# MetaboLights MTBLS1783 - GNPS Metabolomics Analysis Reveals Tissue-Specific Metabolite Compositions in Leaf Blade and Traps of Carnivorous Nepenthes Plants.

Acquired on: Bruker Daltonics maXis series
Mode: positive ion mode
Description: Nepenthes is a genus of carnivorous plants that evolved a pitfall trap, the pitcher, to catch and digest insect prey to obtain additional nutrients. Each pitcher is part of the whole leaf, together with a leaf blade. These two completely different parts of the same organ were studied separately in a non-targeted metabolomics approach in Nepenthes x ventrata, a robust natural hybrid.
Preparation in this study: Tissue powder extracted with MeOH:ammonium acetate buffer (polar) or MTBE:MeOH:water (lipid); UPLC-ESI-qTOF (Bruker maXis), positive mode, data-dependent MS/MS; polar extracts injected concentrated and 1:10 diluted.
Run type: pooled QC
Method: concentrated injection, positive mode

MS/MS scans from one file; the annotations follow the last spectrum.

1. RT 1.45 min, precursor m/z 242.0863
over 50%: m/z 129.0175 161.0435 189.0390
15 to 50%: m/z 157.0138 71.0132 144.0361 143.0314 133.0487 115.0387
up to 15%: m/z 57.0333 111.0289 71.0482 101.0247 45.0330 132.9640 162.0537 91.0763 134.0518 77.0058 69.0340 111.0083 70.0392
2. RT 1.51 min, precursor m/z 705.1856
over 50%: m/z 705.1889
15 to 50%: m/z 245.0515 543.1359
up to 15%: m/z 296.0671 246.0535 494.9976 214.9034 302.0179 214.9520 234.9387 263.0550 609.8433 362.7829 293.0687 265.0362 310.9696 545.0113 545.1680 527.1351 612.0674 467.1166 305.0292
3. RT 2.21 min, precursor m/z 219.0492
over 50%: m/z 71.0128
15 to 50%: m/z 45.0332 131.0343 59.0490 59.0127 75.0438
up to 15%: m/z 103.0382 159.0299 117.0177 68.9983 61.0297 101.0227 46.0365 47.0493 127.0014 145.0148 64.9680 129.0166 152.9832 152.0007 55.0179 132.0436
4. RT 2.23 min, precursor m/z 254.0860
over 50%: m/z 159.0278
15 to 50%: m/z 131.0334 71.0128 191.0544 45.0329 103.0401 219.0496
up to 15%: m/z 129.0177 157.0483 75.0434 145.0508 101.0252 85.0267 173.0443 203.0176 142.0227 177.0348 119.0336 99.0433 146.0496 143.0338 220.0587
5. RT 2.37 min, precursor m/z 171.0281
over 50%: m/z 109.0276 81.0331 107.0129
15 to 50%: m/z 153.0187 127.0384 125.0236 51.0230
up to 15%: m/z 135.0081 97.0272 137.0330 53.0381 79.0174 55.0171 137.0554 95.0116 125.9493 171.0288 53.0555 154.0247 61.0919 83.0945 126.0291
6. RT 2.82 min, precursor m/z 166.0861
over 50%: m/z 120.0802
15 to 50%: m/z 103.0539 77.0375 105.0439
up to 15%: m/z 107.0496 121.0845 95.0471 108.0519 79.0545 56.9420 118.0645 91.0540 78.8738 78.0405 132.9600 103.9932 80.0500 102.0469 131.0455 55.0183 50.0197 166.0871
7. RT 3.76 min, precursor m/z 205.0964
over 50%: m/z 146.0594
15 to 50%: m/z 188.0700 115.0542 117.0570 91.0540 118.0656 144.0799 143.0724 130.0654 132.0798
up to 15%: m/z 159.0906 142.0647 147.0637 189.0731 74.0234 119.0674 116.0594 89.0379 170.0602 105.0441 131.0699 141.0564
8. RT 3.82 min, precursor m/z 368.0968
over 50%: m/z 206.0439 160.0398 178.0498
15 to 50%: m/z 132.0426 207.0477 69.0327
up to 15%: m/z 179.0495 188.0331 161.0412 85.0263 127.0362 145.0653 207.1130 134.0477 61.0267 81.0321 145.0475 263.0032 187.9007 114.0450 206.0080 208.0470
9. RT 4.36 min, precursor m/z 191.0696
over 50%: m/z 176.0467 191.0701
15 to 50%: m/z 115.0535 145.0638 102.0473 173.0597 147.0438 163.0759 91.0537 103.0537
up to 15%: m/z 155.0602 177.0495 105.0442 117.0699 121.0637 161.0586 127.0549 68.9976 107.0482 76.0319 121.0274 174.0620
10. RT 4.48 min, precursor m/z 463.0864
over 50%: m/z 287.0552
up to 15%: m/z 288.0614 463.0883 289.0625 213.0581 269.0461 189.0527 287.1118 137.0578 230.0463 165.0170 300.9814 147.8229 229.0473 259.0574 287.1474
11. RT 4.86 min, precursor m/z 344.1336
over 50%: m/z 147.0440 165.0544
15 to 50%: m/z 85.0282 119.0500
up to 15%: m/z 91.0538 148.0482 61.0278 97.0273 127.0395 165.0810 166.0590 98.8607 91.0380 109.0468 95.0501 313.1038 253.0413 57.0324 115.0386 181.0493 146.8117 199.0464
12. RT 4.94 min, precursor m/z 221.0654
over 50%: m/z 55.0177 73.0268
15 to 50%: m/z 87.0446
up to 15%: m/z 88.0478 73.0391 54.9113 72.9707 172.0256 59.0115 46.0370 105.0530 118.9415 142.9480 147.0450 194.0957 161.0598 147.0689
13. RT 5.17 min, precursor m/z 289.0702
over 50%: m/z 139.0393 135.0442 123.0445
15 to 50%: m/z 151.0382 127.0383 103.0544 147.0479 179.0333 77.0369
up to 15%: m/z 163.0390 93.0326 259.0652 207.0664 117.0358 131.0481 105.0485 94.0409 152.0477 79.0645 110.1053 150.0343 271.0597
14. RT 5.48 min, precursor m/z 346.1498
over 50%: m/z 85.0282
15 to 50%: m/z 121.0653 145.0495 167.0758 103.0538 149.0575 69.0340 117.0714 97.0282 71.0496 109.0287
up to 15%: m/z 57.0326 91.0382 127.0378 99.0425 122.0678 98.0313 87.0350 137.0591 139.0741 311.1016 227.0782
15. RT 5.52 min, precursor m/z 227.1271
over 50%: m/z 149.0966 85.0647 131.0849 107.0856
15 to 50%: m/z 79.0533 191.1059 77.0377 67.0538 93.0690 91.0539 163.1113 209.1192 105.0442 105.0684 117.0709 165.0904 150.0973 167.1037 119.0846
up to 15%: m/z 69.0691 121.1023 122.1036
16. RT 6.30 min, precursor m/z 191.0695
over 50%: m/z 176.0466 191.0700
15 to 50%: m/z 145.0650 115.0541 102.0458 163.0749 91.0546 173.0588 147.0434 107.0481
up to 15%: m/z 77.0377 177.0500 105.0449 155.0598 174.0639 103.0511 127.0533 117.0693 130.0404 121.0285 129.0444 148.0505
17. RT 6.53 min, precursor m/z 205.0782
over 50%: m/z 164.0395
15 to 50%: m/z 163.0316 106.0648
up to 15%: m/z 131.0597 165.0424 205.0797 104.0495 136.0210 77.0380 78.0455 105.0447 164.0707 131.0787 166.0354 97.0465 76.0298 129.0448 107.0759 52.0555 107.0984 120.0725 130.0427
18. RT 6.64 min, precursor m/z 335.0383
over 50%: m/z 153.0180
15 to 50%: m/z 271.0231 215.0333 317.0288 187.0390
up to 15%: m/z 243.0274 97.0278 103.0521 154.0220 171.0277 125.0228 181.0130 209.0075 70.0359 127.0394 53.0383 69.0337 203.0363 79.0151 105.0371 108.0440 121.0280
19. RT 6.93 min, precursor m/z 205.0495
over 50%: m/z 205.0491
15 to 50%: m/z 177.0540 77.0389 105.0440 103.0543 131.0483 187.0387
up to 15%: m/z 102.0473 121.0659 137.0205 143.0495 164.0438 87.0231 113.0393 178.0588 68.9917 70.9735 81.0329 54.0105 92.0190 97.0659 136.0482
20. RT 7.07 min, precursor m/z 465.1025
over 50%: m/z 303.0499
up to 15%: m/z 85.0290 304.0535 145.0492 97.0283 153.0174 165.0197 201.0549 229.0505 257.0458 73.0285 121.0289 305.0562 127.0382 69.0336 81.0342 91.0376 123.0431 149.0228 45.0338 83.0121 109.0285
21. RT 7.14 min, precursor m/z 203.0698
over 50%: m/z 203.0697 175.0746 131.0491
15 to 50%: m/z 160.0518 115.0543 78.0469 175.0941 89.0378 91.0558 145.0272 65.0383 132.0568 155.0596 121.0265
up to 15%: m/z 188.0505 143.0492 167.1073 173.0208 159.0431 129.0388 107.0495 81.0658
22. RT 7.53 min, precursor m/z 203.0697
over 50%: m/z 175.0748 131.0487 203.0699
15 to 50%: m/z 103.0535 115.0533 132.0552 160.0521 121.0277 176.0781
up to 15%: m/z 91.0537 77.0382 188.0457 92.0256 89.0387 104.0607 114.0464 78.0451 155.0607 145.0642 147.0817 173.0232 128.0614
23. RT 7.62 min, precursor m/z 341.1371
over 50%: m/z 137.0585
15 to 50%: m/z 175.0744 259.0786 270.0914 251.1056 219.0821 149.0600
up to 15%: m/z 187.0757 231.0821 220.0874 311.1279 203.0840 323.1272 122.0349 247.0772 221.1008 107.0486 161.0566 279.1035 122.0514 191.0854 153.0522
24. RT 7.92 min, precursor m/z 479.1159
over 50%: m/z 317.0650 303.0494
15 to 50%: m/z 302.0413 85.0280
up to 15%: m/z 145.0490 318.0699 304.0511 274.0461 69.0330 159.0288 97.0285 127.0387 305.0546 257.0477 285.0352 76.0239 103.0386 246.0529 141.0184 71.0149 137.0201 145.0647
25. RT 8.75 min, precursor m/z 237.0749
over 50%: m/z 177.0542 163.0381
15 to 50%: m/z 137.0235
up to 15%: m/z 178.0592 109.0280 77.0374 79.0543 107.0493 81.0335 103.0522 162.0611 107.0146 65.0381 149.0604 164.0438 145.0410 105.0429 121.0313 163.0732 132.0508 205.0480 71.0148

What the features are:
1 (242.0863): Ion C7H16NO8+, likely [M+NH4]+ of C7H12O8; structure open.
Peak assignments: 189.0390 C7H9O6+ (loss of 2 H2O + NH3); 161.0435 C6H9O5+ (loss of CH7NO3); 157.0138 C6H5O5+ (loss of CH11NO3); 133.0487 C5H9O4+ (loss of C2H7NO4); 129.0175 C5H5O4+ (loss of C2H11NO4); 115.0387 C5H7O3+ (loss of C2H9NO5); 111.0289 C2H7O5+ (loss of C5H9NO3); 111.0083 C5H3O3+ (loss of C2H13NO5); 71.0482 C4H7O+ (loss of C3H9NO7); 71.0132 C3H3O2+ (loss of C4H13NO6); 69.0340 C4H5O+ (loss of C3H11NO7); 57.0333 C3H5O+ (loss of C4H11NO7); 45.0330 C2H5O+ (loss of C5H11NO7)
2 (705.1856): No annotation.
3 (219.0492): Ion C8H11O7+, likely [M+H]+ of C8H10O7; structure open.
Peak assignments: 131.0343 C5H7O4+ (loss of C3H4O3); 127.0014 C5H3O4+ (loss of C3H8O3); 117.0177 C4H5O4+ (loss of C4H6O3); 103.0382 C4H7O3+ (loss of C4H4O4); 101.0227 C4H5O3+ (loss of C4H6O4); 75.0438 C3H7O2+ (loss of C5H4O5); 71.0128 C3H3O2+ (loss of C5H8O5); 59.0490 C3H7O+ (loss of C5H4O6); 59.0127 C2H3O2+ (loss of C6H8O5); 55.0179 C3H3O+ (loss of C5H8O6); 47.0493 C2H7O+ (loss of C6H4O6); 45.0332 C2H5O+ (loss of C6H6O6)
Possible structures for C8H10O7 [M+H]+ (probability): 0.07 dimethyl (2S,3S)-3-hydroxy-5-oxooxolane-2,3-dicarboxylate, COC(=O)C1OC(=O)CC1(O)C(=O)OC (in silico); 0.03 COC(=O)C(O)C1OC(=O)C(OC)=C1O (in silico); 0.90 none of these
4 (254.0860): Ion C8H16NO8+, likely [M+NH4]+ of C8H12O8; structure open. (p = 0.96).
Peak assignments: 219.0496 C8H11O7+ (loss of H2O + NH3); 191.0544 C7H11O6+ (loss of CH5NO2); 173.0443 C7H9O5+ (loss of CH7NO3); 159.0278 C6H7O5+ (loss of C2H9NO3); 157.0483 C7H9O4+ (loss of CH7NO4); 143.0338 C6H7O4+ (loss of C2H9NO4); 131.0334 C5H7O4+ (loss of C3H9NO4); 129.0177 C5H5O4+ (loss of C3H11NO4); 119.0336 C4H7O4+ (loss of C4H9NO4); 99.0433 C5H7O2+ (loss of C3H9NO6); 75.0434 C3H7O2+ (loss of C5H9NO6); 71.0128 C3H3O2+ (loss of C5H13NO6); 45.0329 C2H5O+
Possible structures for C8H12O8 [M+NH4]+ (probability): 0.11 COC(=O)C(O)C(O)(CC(=O)O)C(=O)OC; 0.04 COC(=O)C1OC(O)C(O)OC1C(=O)OC (in silico); 0.85 none of these
5 (171.0281): Tentative: Gallic acid (C7H6O5, [M+H]+), c1c(C(=O)O)cc(O)c(O)c1O, or a close isomer.
Peak assignments: 171.0288 precursor; 153.0187 C7H5O4+ (loss of H2O); 127.0384 C6H7O3+ (loss of CO2); 125.0236 C6H5O3+ (loss of CH2O2); 109.0276 C6H5O2+ (loss of CH2O3); 81.0331 C5H5O+ (loss of C2H2O4); 55.0171 C3H3O+ (loss of C4H4O4); 53.0381 C4H5+ (loss of C3H2O5)
6 (166.0861): C9H11NO2, seen as [M+H]+; assigned to Phenylalanine, NC(Cc1ccccc1)C(=O)O.
Peak assignments: 166.0871 precursor; 120.0802 C8H10N+ phenylalanine immonium; 107.0496 C7H7O+ (loss of C2H5NO); 103.0539 C8H7+ (loss of CH5NO2); 77.0375 C6H5+ phenyl
Possible structures for C9H11NO2 [M+H]+ (probability): 0.91 Phenylalanine, NC(Cc1ccccc1)C(=O)O; 0.09 none of these
7 (205.0964): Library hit: Tryptophan; C11H12N2O2; [M+H]+; NC(Cc1c[nH]c2ccccc12)C(=O)O.
Peak assignments: 188.0700 C11H10NO2+ (loss of NH3); 170.0602 C11H8NO+ (loss of H2O + NH3); 159.0906 C10H11N2+ tryptophan immonium; 146.0594 C9H8NO+ (loss of C2H5NO); 144.0799 C10H10N+ (loss of CH3NO2); 143.0724 C10H9N+•; 142.0647 C10H8N+ (loss of CH5NO2); 132.0798 C9H10N+ (loss of C2H3NO2); 130.0654 C9H8N+ indolylmethyl (quinolinium); 118.0656 C8H8N+ (loss of C3H5NO2); 117.0570 C8H7N+•; 115.0542 C9H7+ (loss of C2H6N2O2); 91.0540 C7H7+ (loss of C4H6N2O2)
8 (368.0968): Ion C16H18NO9+, likely [M+H]+ of C16H17NO9; structure open.
Peak assignments: 206.0439 C10H8NO4+ (loss of C6H10O5); 188.0331 C10H6NO3+ (loss of C6H12O6); 179.0495 C13H7O+ (loss of C3H11NO8); 178.0498 C9H8NO3+ (loss of C7H10O6); 160.0398 C9H6NO2+; 145.0653 C10H9O+; 69.0327 C4H5O+
Possible structures for C16H17NO9 [M+H]+ (probability): 0.16 Xanthurenate-8-O-glucoside, O=C(O)c1cc(O)c2cccc(OC3OC(CO)C(O)C(O)C3O)c2n1; 0.84 none of these
9 (191.0696): The ion is C11H11O3+. (p = 1.00).
Peak assignments: 191.0701 precursor; 176.0467 C10H8O3+•; 173.0597 C11H9O2+ (loss of H2O); 163.0759 C10H11O2+ (loss of CO); 161.0586 C10H9O2+ (loss of CH2O); 147.0438 C9H7O2+ (loss of C2H4O); 145.0638 C10H9O+ (loss of CH2O2); 127.0549 C10H7+ (loss of CH2O2 + H2O); 121.0637 C8H9O+ (loss of C3H2O2); 121.0274 C7H5O2+ (loss of C4H6O); 117.0699 C9H9+ (loss of C2H2O3); 115.0535 C9H7+ (loss of C2H4O3); 107.0482 C7H7O+ (loss of C4H4O2); 103.0537 C8H7+ (loss of C3H4O3); 91.0537 C7H7+ (loss of C4H4O3); 68.9976 C3HO2+ (loss of C8H10O)
10 (463.0864): The ion is C21H19O12+. Likely class: Flavonoids. (p = 0.99).
Peak assignments: 463.0883 precursor; 287.0552 C15H11O6+ (loss of C6H8O6)
Possible structures (probability): 0.10 O=C(O)C1OC(Oc2cc3c(O)cc(O)cc3[o+]c2-c2ccc(O)c(O)c2)C(O)C(O)C1O as [M]+; 0.05 O=C(O)C1OC(Oc2cc(O)c3cc(O)c(-c4ccc(O)c(O)c4)[o+]c3c2)C(O)C(O)C1O as [M]+; 0.04 Luteolin 7-glucuronide, O=C(O)C1OC(Oc2cc(O)c3c(=O)cc(-c4ccc(O)c(O)c4)oc3c2)C(O)C(O)C1O as [M+H]+; 0.81 none of these
11 (344.1336): Ion C15H22NO8+, likely [M+NH4]+ of C15H18O8; structure open. (p = 0.95).
Peak assignments: 165.0544 C9H9O3+ (loss of C6H13NO5); 147.0440 C9H7O2+ (loss of C6H15NO6); 127.0395 C6H7O3+; 97.0273 C5H5O2+; 91.0538 C7H7+; 91.0380 C3H7O3+; 85.0282 C4H5O2+; 61.0278 C2H5O2+
Possible structures for C15H18O8 [M+NH4]+ (probability): 0.30 O=C(O)C=Cc1ccc(OC2OC(CO)C(O)C(O)C2O)cc1; 0.08 Coumaroyl Hexoside, O=C(C=Cc1ccc(O)cc1)OC1OC(CO)C(O)C(O)C1O; 0.05 O=C(O)C=Cc1ccccc1OC1OC(CO)C(O)C(O)C1O; 0.57 none of these
12 (221.0654): The ion is C8H13O7+. This ion alone may not settle the call. (p = 0.98).
Peak assignments: 87.0446 C4H7O2+ (loss of C4H6O5); 55.0177 C3H3O+ (loss of C5H10O6)
13 (289.0702): The ion is C15H13O6+.
Peak assignments: 271.0597 C15H11O5+ (loss of H2O); 179.0333 C9H7O4+ (loss of C6H6O2); 163.0390 C9H7O3+ (loss of C6H6O3); 151.0382 C8H7O3+ (loss of C7H6O3); 139.0393 C7H7O3+ (loss of C8H6O3); 135.0442 C8H7O2+ (loss of C7H6O4); 131.0481 C9H7O+ (loss of C6H6O5); 127.0383 C6H7O3+ (loss of C9H6O3); 123.0445 C7H7O2+ (loss of C8H6O4); 103.0544 C8H7+ (loss of C7H6O6); 93.0326 C6H5O+ (loss of C9H8O5)
14 (346.1498): Ion C15H24NO8+, likely [M+NH4]+ of C15H20O8; structure open.
Peak assignments: 145.0495 C6H9O4+; 137.0591 C8H9O2+; 127.0378 C6H7O3+; 121.0653 C8H9O+; 109.0287 C6H5O2+; 103.0538 C8H7+; 97.0282 C5H5O2+; 91.0382 C3H7O3+; 85.0282 C4H5O2+; 71.0496 C4H7O+; 69.0340 C4H5O+; 57.0326 C3H5O+
Possible structures for C15H20O8 [M+NH4]+ (probability): 0.14 3-phenyllactyl-glucose, O=C(OC1OC(CO)C(O)C(O)C1O)C(O)Cc1ccccc1; 0.06 O=C(O)C(Cc1ccccc1)OC1OC(CO)C(O)C(O)C1O (in silico); 0.03 O=C(O)C(COC1OC(CO)C(O)C(O)C1O)c1ccccc1; 0.77 none of these
15 (227.1271): The ion is C12H19O4+. May be an in-source fragment. (p = 1.00).
Peak assignments: 191.1059 C12H15O2+ (loss of 2 H2O); 165.0904 C10H13O2+ (loss of C2H6O2); 163.1113 C11H15O+ (loss of CH2O2 + H2O); 149.0966 C10H13O+ (loss of C2H6O3); 131.0849 C10H11+ (loss of C2H8O4); 119.0846 C9H11+ (loss of C3H8O4); 107.0856 C8H11+ (loss of C4H8O4); 93.0690 C7H9+ (loss of C5H10O4); 91.0539 C7H7+ (loss of C5H12O4); 85.0647 C5H9O+ (loss of C7H10O3); 79.0533 C6H7+ (loss of C6H12O4); 77.0377 C6H5+ (loss of C6H14O4); 69.0691 C5H9+ (loss of C7H10O4); 67.0538 C5H7+ (loss of C7H12O4)
16 (191.0695): The ion is C11H11O3+.
Peak assignments: 191.0700 precursor; 176.0466 C10H8O3+•; 173.0588 C11H9O2+ (loss of H2O); 163.0749 C10H11O2+ (loss of CO); 147.0434 C9H7O2+ (loss of C2H4O); 145.0650 C10H9O+ (loss of CH2O2); 127.0533 C10H7+ (loss of CH2O2 + H2O); 121.0285 C7H5O2+ (loss of C4H6O); 117.0693 C9H9+ (loss of C2H2O3); 115.0541 C9H7+ (loss of C2H4O3); 107.0481 C7H7O+ (loss of C4H4O2); 102.0458 C8H6+•; 91.0546 C7H7+ (loss of C4H4O3); 77.0377 C6H5+ (loss of C5H6O3)
17 (205.0782): Ion C11H13N2S+, likely [M+H]+ of C11H12N2S; structure open. (p = 0.98).
Peak assignments: 205.0797 precursor; 164.0395 C8H8N2S+•; 163.0316 C8H7N2S+ (loss of C3H6); 136.0210 C7H6NS+ (loss of C4H7N); 131.0597 C8H7N2+ (loss of C3H6S); 106.0648 C7H8N+ (loss of C4H5NS); 104.0495 C7H6N+ (loss of C4H7NS)
Possible structures for C11H12N2S [M+H]+ (probability): 0.38 6-methyl-2-prop-2-enylsulfanyl-1H-benzimidazole, C=CCSc1nc2ccc(C)cc2[nH]1; 0.04 4-methyl-2-prop-2-enylsulfanyl-1H-benzimidazole, C=CCSc1nc2c(C)cccc2[nH]1; 0.58 none of these
18 (335.0383): The ion is C15H11O9+.
Peak assignments: 317.0288 C15H9O8+ (loss of H2O); 243.0274 C13H7O5+ (loss of C2H4O4); 215.0333 C12H7O4+ (loss of C3H4O5); 209.0075 C9H5O6+ (loss of C6H6O3); 187.0390 C11H7O3+ (loss of C4H4O6); 181.0130 C8H5O5+ (loss of C7H6O4); 171.0277 C7H7O5+ (loss of C8H4O4); 153.0180 C7H5O4+ (loss of C8H6O5); 125.0228 C6H5O3+; 97.0278 C5H5O2+
19 (205.0495): The ion is C11H9O4+. (p = 0.97).
Peak assignments: 205.0491 precursor; 187.0387 C11H7O3+ (loss of H2O); 177.0540 C10H9O3+ (loss of CO); 143.0495 C10H7O+ (loss of CH2O3); 131.0483 C9H7O+ (loss of C2H2O3); 113.0393 C9H5+ (loss of C2H4O4); 103.0543 C8H7+ (loss of C3H2O4); 81.0329 C5H5O+ (loss of C6H4O3); 77.0389 C6H5+ (loss of C5H4O4)
20 (465.1025): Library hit: Hyperoside; C21H20O12; [M+H]+; O=c1c(OC2OC(CO)C(O)C(O)C2O)c(-c2ccc(O)c(O)c2)oc2cc(O)cc(O)c12. Alternative with the same formula: Isoquercitroside (O=c1c(OC2OC(C(O)CO)C(O)C2O)c(-c2ccc(O)c(O)c2)oc2cc(O)cc(O)c12).
Peak assignments: 303.0499 C15H11O7+ (loss of C6H10O5); 153.0174 C7H5O4+; 127.0382 C6H7O3+; 97.0283 C5H5O2+; 85.0290 C4H5O2+; 81.0342 C5H5O+
21 (203.0698): The ion is C12H11O3+.
Peak assignments: 203.0697 precursor; 175.0746 C11H11O2+ (loss of CO); 160.0518 C10H8O2+•; 159.0431 C10H7O2+ (loss of C2H4O); 145.0272 C9H5O2+ (loss of C3H6O); 143.0492 C10H7O+ (loss of C2H4O2); 132.0568 C9H8O+•; 131.0491 C9H7O+ (loss of C3H4O2); 115.0543 C9H7+ (loss of C3H4O3); 107.0495 C7H7O+ (loss of C5H4O2); 89.0378 C7H5+ (loss of C5H6O3); 78.0469 C6H6+•; 65.0383 C5H5+ (loss of C7H6O3)
22 (203.0697): The ion is C12H11O3+. (p = 1.00).
Peak assignments: 203.0699 precursor; 175.0748 C11H11O2+ (loss of CO); 160.0521 C10H8O2+•; 145.0642 C10H9O+ (loss of C2H2O2); 131.0487 C9H7O+ (loss of C3H4O2); 121.0277 C7H5O2+ (loss of C5H6O); 115.0533 C9H7+ (loss of C3H4O3); 103.0535 C8H7+ (loss of C4H4O3); 91.0537 C7H7+ (loss of C5H4O3); 89.0387 C7H5+ (loss of C5H6O3); 77.0382 C6H5+ (loss of C6H6O3)
23 (341.1371): The ion is C20H21O5+. (p = 0.98).
Peak assignments: 323.1272 C20H19O4+ (loss of H2O); 311.1279 C19H19O4+ (loss of CH2O); 251.1056 C17H15O2+ (loss of C3H6O3); 220.0874 C16H12O+•; 191.0854 C15H11+ (loss of C5H10O5); 187.0757 C12H11O2+ (loss of C8H10O3); 175.0744 C11H11O2+ (loss of C9H10O3); 149.0600 C9H9O2+ (loss of C11H12O3); 137.0585 C8H9O2+; 107.0486 C7H7O+
Possible structures for C20H22O6 [M+H-H2O]+ (probability): 0.15 Deoxypumilin, C=C1C(=O)OC2C3C(C)=CC(=O)C3=C(C)C(OC(=O)C(C)=CC)C(O)C12; 0.85 none of these
24 (479.1159): C22H22O12, [M+H]+: Isorhamnetin-3-O-glucoside or an isomer (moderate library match). COc1cc(-c2oc3cc(O)cc(O)c3c(=O)c2OC2OC(CO)C(O)C(O)C2O)ccc1O.
Peak assignments: 317.0650 C16H13O7+ (loss of C6H10O5); 303.0494 C15H11O7+ (loss of C7H12O5); 302.0413 C15H10O7+•; 145.0490 C6H9O4+; 127.0387 C6H7O3+; 97.0285 C5H5O2+; 85.0280 C4H5O2+; 69.0330 C4H5O+
25 (237.0749): Ion C12H13O5+, likely [M+H]+ of C12H12O5; structure open. (p = 0.96).
Peak assignments: 177.0542 C10H9O3+ (loss of C2H4O2); 163.0381 C9H7O3+ (loss of C3H6O2); 137.0235 C7H5O3+ (loss of C5H8O2); 109.0280 C6H5O2+ (loss of C6H8O3); 107.0493 C7H7O+ (loss of C5H6O4); 81.0335 C5H5O+ (loss of C7H8O4); 79.0543 C6H7+ (loss of C6H6O5)
